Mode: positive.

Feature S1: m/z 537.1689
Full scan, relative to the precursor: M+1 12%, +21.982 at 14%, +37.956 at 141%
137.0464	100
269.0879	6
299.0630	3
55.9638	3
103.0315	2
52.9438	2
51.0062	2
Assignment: Ion formula C20H25N8O10+; adduct and structure open. Class: Purine nucleosides. RT 3.7 min. CE 35.
Annotated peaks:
269.0879 C9H17O9+
137.0464 C5H5N4O+
Candidates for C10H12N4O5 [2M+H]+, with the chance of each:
0.30 Inosine, O=c1nc[nH]c2c1ncn2C1OC(CO)C(O)C1O
0.05 Allopurinol riboside, OCC1OC(n2ncc3c(O)ncnc32)C(O)C1O
0.65 not listed

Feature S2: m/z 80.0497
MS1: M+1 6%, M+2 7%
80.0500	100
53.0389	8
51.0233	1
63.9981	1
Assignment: Ion formula C5H6N+; adduct and structure open. May be an in-source fragment. RT 3.7 min. CE 35.
Annotated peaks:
80.0500 C5H6N+ precursor
53.0389 C4H5+ (loss of HCN)
51.0233 C4H3+ (loss of CH3N)

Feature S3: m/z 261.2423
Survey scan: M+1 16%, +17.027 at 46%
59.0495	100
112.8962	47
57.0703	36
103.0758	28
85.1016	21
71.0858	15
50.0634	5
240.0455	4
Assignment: Likely formula C15H32O3 ([M+H]+, ion C15H33O3+). Class: Organooxygen compounds. RT 3.6 min. CE 35.
Annotated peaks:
103.0758 C5H11O2+ (loss of C10H22O)
85.1016 C6H13+ (loss of C9H20O3)
71.0858 C5H11+ (loss of C10H22O3)
59.0495 C3H7O+
57.0703 C4H9+
Candidates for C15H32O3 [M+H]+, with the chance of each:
0.45 1-[2-(2-methoxyethoxy)ethoxy]decane, CCCCCCCCCCOCCOCCOC
0.55 not listed

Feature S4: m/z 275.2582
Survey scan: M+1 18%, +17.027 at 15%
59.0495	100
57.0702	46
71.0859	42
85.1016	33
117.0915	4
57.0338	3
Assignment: Likely formula C16H34O3 ([M+H]+, ion C16H35O3+). RT 3.6 min. CE 35.
Annotated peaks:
85.1016 C6H13+ (loss of C10H22O3)
71.0859 C5H11+
59.0495 C3H7O+
57.0702 C4H9+
Candidates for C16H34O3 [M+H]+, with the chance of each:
0.11 1-(1-decoxypropan-2-yloxy)propan-2-ol, CCCCCCCCCCOCC(C)OCC(C)O
0.08 CC(C)CCCC(C)CCOCC(C)OCC(C)O (in silico)
0.81 not listed

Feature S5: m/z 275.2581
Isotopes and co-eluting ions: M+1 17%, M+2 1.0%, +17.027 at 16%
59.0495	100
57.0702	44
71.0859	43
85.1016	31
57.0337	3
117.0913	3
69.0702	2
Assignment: Likely formula C16H34O3 ([M+H]+, ion C16H35O3+). RT 3.5 min. CE 35.
Annotated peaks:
85.1016 C6H13+ (loss of C10H22O3)
71.0859 C5H11+
59.0495 C3H7O+
57.0702 C4H9+
Candidates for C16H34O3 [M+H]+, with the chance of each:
0.11 1-(1-decoxypropan-2-yloxy)propan-2-ol, CCCCCCCCCCOCC(C)OCC(C)O
0.08 CC(C)CCCC(C)CCOCC(C)OCC(C)O (in silico)
0.81 not listed

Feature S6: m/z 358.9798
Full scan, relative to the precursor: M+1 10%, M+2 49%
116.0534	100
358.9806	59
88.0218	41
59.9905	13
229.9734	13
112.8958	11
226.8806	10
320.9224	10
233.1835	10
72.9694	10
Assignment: Unassigned. RT 3.6 min. CE 35.

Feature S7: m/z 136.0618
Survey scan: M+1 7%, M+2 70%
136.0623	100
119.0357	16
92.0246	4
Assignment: Ion formula C5H6N5+; adduct and structure open. RT 3.7 min. CE 35.
Annotated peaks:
136.0623 C5H6N5+ precursor
119.0357 C5H3N4+ (loss of NH3)
92.0246 C4H2N3+ (loss of CH4N2)

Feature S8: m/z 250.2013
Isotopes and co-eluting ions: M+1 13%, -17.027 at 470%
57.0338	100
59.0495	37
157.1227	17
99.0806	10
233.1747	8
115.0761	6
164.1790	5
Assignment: Tentative composition C12H28NO4+. RT 3.7 min. CE 35.
Annotated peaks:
157.1227 C9H17O2+ (loss of C3H11NO2)
115.0761 C6H11O2+ (loss of C6H17NO2)
99.0806 C6H11O+ (loss of C6H17NO3)
59.0495 C3H7O+ (loss of C9H21NO3)
57.0338 C3H5O+ (loss of C9H23NO3)

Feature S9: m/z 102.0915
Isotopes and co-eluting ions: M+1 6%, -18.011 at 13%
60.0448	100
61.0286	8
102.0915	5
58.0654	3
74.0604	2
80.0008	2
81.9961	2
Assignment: Ion formula C5H12NO+; adduct and structure open. May be an in-source fragment. RT 3.7 min. CE 35.
Annotated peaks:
102.0915 C5H12NO+ precursor
60.0448 C2H6NO+ (loss of C3H6)

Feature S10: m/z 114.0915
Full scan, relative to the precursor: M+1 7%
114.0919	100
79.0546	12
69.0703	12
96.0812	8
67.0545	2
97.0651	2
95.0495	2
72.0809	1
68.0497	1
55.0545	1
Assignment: Ion formula C6H12NO+; adduct and structure open. RT 3.7 min. CE 35.
Annotated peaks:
114.0919 C6H12NO+ precursor
97.0651 C6H9O+ (loss of NH3)
96.0812 C6H10N+ (loss of H2O)
79.0546 C6H7+ (loss of H2O + NH3)
72.0809 C4H10N+ (loss of C2H2O)
69.0703 C5H9+ (loss of CH3NO)
68.0497 C4H6N+ (loss of C2H6O)
67.0545 C5H7+ (loss of CH5NO)
55.0545 C4H7+ (loss of C2H5NO)

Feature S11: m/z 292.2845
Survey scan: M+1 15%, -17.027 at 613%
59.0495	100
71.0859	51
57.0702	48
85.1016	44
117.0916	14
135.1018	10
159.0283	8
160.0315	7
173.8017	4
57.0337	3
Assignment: Likely formula C16H34O3 ([M+NH4]+, ion C16H38NO3+). RT 3.6 min. CE 35.
Annotated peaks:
135.1018 C6H15O3+ (loss of C10H23N)
117.0916 C6H13O2+ (loss of C10H25NO)
85.1016 C6H13+
71.0859 C5H11+
59.0495 C3H7O+
57.0702 C4H9+

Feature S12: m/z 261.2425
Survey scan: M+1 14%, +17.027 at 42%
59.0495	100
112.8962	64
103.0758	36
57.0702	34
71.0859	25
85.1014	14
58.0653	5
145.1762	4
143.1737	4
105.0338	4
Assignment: Likely formula C15H32O3 ([M+H]+, ion C15H33O3+). Class: Organooxygen compounds. RT 3.7 min. CE 35.
Annotated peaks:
103.0758 C5H11O2+ (loss of C10H22O)
85.1014 C6H13+ (loss of C9H20O3)
71.0859 C5H11+ (loss of C10H22O3)
59.0495 C3H7O+
57.0702 C4H9+
Candidates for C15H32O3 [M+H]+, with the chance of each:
0.45 1-[2-(2-methoxyethoxy)ethoxy]decane, CCCCCCCCCCOCCOCCOC
0.55 not listed

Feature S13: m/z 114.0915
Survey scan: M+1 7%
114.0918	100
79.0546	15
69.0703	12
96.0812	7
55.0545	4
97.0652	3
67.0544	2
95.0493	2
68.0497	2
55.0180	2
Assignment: Ion formula C6H12NO+; adduct and structure open. RT 3.5 min. CE 35.
Annotated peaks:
114.0918 C6H12NO+ precursor
97.0652 C6H9O+ (loss of NH3)
96.0812 C6H10N+ (loss of H2O)
79.0546 C6H7+ (loss of H2O + NH3)
69.0703 C5H9+ (loss of CH3NO)
68.0497 C4H6N+ (loss of C2H6O)
67.0544 C5H7+ (loss of CH5NO)
55.0545 C4H7+ (loss of C2H5NO)
55.0180 C3H3O+ (loss of C3H9N)

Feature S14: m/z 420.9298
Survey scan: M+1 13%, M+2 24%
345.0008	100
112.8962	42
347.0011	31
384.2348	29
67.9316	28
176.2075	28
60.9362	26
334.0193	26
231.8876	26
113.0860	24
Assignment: Not annotated. RT 3.5 min. CE 35.

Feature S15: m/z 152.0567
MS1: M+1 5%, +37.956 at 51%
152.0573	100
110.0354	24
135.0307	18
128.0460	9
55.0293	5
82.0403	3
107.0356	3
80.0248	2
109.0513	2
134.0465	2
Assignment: Level 2: guanine | C5H5N5O | [M+H]+ | Nc1nc2nc[nH]c2c(=O)[nH]1. Class: Organoheterocyclic compounds / Imidazopyrimidines. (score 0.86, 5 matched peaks). RT 3.7 min. CE 35.
Annotated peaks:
152.0573 C5H6N5O+ precursor
135.0307 C5H3N4O+ (loss of NH3)
134.0465 C5H4N5+ (loss of H2O)
110.0354 C4H4N3O+ (loss of CH2N2)
109.0513 C4H5N4+ (loss of HNCO)

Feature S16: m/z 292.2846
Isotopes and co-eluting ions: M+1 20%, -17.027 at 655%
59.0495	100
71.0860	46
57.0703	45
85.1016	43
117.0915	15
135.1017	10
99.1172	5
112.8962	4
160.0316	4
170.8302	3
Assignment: Likely formula C16H34O3 ([M+NH4]+, ion C16H38NO3+). RT 3.7 min. CE 35.
Annotated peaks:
135.1017 C6H15O3+ (loss of C10H23N)
117.0915 C6H13O2+ (loss of C10H25NO)
99.1172 C7H15+ (loss of C9H23NO3)
85.1016 C6H13+
71.0860 C5H11+
59.0495 C3H7O+
57.0703 C4H9+

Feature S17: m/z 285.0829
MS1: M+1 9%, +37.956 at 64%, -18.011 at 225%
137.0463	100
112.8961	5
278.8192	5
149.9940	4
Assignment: Ion formula C10H13N4O6+; adduct and structure open. RT 3.7 min. CE 35.
Annotated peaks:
137.0463 C5H5N4O+ (loss of C5H8O5)

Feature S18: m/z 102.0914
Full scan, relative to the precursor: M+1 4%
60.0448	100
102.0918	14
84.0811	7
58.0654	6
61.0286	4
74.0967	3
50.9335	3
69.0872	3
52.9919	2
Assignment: Ion formula C5H12NO+; adduct and structure open. RT 3.5 min. CE 35.
Annotated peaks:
102.0918 C5H12NO+ precursor
84.0811 C5H10N+ (loss of H2O)
60.0448 C2H6NO+ (loss of C3H6)
58.0654 C3H8N+ (loss of C2H4O)

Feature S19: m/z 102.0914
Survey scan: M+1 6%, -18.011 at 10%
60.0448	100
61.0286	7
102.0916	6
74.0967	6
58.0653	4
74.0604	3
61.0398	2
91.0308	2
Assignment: Ion formula C5H12NO+; adduct and structure open. May be an in-source fragment. RT 3.6 min. CE 35.
Annotated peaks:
102.0916 C5H12NO+ precursor
74.0967 C4H12N+ (loss of CO)
60.0448 C2H6NO+ (loss of C3H6)
58.0653 C3H8N+ (loss of C2H4O)

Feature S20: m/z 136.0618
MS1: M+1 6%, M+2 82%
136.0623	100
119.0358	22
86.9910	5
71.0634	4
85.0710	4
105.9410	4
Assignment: Ion formula C5H6N5+; adduct and structure open. RT 3.6 min. CE 35.
Annotated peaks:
136.0623 C5H6N5+ precursor
119.0358 C5H3N4+ (loss of NH3)

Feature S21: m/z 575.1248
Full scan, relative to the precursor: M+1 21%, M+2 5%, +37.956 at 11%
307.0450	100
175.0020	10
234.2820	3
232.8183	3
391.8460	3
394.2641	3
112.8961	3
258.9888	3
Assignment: Ion formula C20H24KN8O10+; adduct and structure open. This ion alone may not settle the call. RT 3.7 min. CE 35.
Annotated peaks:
307.0450 C10H12KN4O5+

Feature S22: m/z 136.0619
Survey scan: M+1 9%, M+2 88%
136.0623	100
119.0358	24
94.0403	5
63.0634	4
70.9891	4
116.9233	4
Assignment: Ion formula C5H6N5+; adduct and structure open. Class: Imidazopyrimidines. RT 3.6 min. CE 35.
Annotated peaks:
136.0623 C5H6N5+ precursor
119.0358 C5H3N4+ (loss of NH3)
94.0403 C4H4N3+ (loss of CH2N2)

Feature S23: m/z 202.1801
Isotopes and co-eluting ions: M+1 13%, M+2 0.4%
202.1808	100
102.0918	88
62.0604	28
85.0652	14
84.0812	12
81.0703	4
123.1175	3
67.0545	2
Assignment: 4-Hydroxy-1-(2-hydroxyethyl)-2,2,6,6-tetramethylpiperidine, C11H23NO2, [M+H]+, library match (level 2). SMILES CC1(C)CC(O)CC(C)(C)N1CCO. RT 3.6 min. CE 35.
Annotated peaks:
202.1808 C11H24NO2+ precursor
123.1175 C9H15+ (loss of C2H9NO2)
102.0918 C5H12NO+ (loss of C6H12O)
85.0652 C5H9O+ (loss of C6H15NO)
84.0812 C5H10N+ tetrahydropyridinium (piperidine type)
81.0703 C6H9+ (loss of C5H15NO2)
67.0545 C5H7+ (loss of C6H17NO2)
62.0604 C2H8NO+ (loss of C9H16O)

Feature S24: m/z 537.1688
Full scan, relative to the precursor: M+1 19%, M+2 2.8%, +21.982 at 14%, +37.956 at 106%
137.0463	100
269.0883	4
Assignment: Ion formula C20H25N8O10+; adduct and structure open. Class: Purine nucleosides. RT 3.5 min. CE 35.
Annotated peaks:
137.0463 C5H5N4O+
Candidates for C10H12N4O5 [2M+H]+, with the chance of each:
0.30 Inosine, O=c1nc[nH]c2c1ncn2C1OC(CO)C(O)C1O
0.05 Allopurinol riboside, OCC1OC(n2ncc3c(O)ncnc32)C(O)C1O
0.65 not listed

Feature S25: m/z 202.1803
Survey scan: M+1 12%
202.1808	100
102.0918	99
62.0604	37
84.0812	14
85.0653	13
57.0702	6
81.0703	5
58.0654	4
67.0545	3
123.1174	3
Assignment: Level 2: 4-Hydroxy-1-(2-hydroxyethyl)-2,2,6,6-tetramethylpiperidine | C11H23NO2 | [M+H]+ | CC1(C)CC(O)CC(C)(C)N1CCO. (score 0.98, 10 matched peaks). RT 3.7 min. CE 35.
Annotated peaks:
202.1808 C11H24NO2+ precursor
123.1174 C9H15+ (loss of C2H9NO2)
102.0918 C5H12NO+ (loss of C6H12O)
85.0653 C5H9O+ (loss of C6H15NO)
84.0812 C5H10N+ tetrahydropyridinium (piperidine type)
81.0703 C6H9+ (loss of C5H15NO2)
67.0545 C5H7+ (loss of C6H17NO2)
62.0604 C2H8NO+ (loss of C9H16O)
58.0654 C3H8N+ (loss of C8H16O2)
57.0702 C4H9+ (loss of C7H15NO2)

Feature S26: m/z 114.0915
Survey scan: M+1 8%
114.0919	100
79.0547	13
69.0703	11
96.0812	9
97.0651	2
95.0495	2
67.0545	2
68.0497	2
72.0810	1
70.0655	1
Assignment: Ion formula C6H12NO+; adduct and structure open. RT 3.6 min. CE 35.
Annotated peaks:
114.0919 C6H12NO+ precursor
97.0651 C6H9O+ (loss of NH3)
96.0812 C6H10N+ (loss of H2O)
79.0547 C6H7+ (loss of H2O + NH3)
72.0810 C4H10N+ (loss of C2H2O)
70.0655 C4H8N+ (loss of C2H4O)
69.0703 C5H9+ (loss of CH3NO)
68.0497 C4H6N+ (loss of C2H6O)
67.0545 C5H7+ (loss of CH5NO)

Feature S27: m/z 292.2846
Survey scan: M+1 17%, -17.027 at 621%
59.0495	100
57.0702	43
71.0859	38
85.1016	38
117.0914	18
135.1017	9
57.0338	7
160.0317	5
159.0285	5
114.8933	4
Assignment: Likely formula C16H34O3 ([M+NH4]+, ion C16H38NO3+). RT 3.6 min. CE 35.
Annotated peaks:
135.1017 C6H15O3+ (loss of C10H23N)
117.0914 C6H13O2+ (loss of C10H25NO)
85.1016 C6H13+
71.0859 C5H11+
59.0495 C3H7O+
57.0702 C4H9+
57.0338 C3H5O+

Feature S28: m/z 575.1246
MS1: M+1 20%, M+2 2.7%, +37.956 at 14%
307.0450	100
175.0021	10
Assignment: Ion formula C20H24KN8O10+; adduct and structure open. This ion alone may not settle the call. RT 3.5 min. CE 35.
Annotated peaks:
175.0021 C5H4KN4O+

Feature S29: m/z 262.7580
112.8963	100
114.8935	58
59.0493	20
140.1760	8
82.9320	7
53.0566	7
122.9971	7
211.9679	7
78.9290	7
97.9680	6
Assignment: Unknown. RT 3.7 min. CE 35.

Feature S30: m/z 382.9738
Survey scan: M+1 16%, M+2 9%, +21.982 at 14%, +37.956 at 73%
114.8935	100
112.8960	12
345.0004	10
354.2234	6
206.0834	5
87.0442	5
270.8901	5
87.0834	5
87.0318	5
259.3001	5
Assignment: No annotation. RT 3.6 min. CE 35.

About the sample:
Organism: Vibrio cholerae
Mass spectrometer: Thermo Fusion Orbitrap
Run details: strain: N16961 background; method: hilic pos; material: bacterial cells; genotype: wild type; sample source: Bacterial origin
Study: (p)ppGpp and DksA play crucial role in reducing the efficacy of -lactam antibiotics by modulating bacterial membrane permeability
